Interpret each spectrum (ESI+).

{"Spectrum": 1, "Pepmass": 166.0860, "Ce": 35, "Z": "1+", "msms": [[103.0545,3,"C8H7+ (CH5NO2 lost)"],[120.0808,100,"C8H10N+ (CH2O2 lost)"],[131.0490,4,"C9H7O+ (H2O + NH3 lost)"],[166.0862,3,"C9H12NO2+ precursor"]]}
Result: [M+H]+ of Phenylalanine (C9H11NO2); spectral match. NC(Cc1ccccc1)C(=O)O. (Organic acids and derivatives > Carboxylic acids and derivatives). Elutes at 4.3 min.

{"Spectrum": 2, "Pepmass": 171.1124, "Ce": 35, "Z": "1+", "msms": [[72.0450,5,"C3H6NO+ (C5H9NO lost)"],[83.0859,1,"C6H11+ (C2H4N2O2 lost)"],[89.0714,6,"C3H9N2O+ (C5H6O lost)"],[108.0808,2,"C7H10N+ (CH5NO2 lost)"],[114.0915,6,"C6H12NO+ (C2H3NO lost)"],[124.0760,1],[125.1073,24,"C7H13N2+ (CH2O2 lost)"],[126.0914,8,"C7H12NO+ (CH3NO lost)"],[142.0861,7,"C7H12NO2+ (CH3N lost)"],[153.1020,4,"C8H13N2O+ (H2O lost)"],[154.0859,7,"C8H12NO2+ (NH3 lost)"],[171.1125,100,"C8H15N2O2+ precursor"]]}
Result: Composition C8H15N2O2+; not identified further. Elutes at 4.3 min.
Chance of each structure for C8H14N2O2 [M+H]+: 1,5-diazecane-2,6-dione, O=C1CCCCNC(=O)CCN1 10% | other 90%

{"Spectrum": 3, "Pepmass": 758.5682, "Ce": 35, "Z": "1+", "msms": [[56.9295,3],[86.0970,4,"C5H12N+"],[184.0732,100,"C5H15NO4P+"],[234.0751,5,"C5H17NO7P+"],[250.0536,5],[272.2311,6],[472.8652,4],[517.3350,5],[569.8916,5]]}
Result: Level 3: PC 34:2 | C42H80NO8P | [M+H]+. Elutes at 4.4 min.

{"Spectrum": 4, "Pepmass": 118.0863, "Ce": 35, "Z": "1+", "msms": [[58.0659,32,"C3H8N+ (C2H4O2 lost)"],[61.0403,17],[74.0606,100,"C3H8NO+ (C2H4O lost)"],[103.0546,31],[108.9433,21]]}
Result: Composition C5H12NO2+; not identified further. Elutes at 4.6 min.

{"Spectrum": 5, "Pepmass": 204.1225, "Ce": 35, "Z": "1+", "msms": [[60.0815,9,"C3H10N+ (C6H8O4 lost)"],[85.0071,2],[85.0289,100,"C4H5O2+ (C5H13NO2 lost)"],[144.1018,5,"C7H14NO2+ (C2H4O2 lost)"],[145.0494,19,"C6H9O4+ (C3H9N lost)"],[204.1229,37,"C9H18NO4+ precursor"]]}
Result: Composition C9H18NO4+; not identified further. Likely class: Carboxylic acids and derivatives. Elutes at 4.7 min.

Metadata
Source: Mus musculus
Mass spectrometer: Thermo Q Exactive Orbitrap
Health: diabetic pregnancy (hyperglycemic)
Material: fetal heart
Time: embryonic day 12
Genotype: Akita diabetic dam
Treatment: 13C-glucose infusion of dam for 3 hours
Dataset: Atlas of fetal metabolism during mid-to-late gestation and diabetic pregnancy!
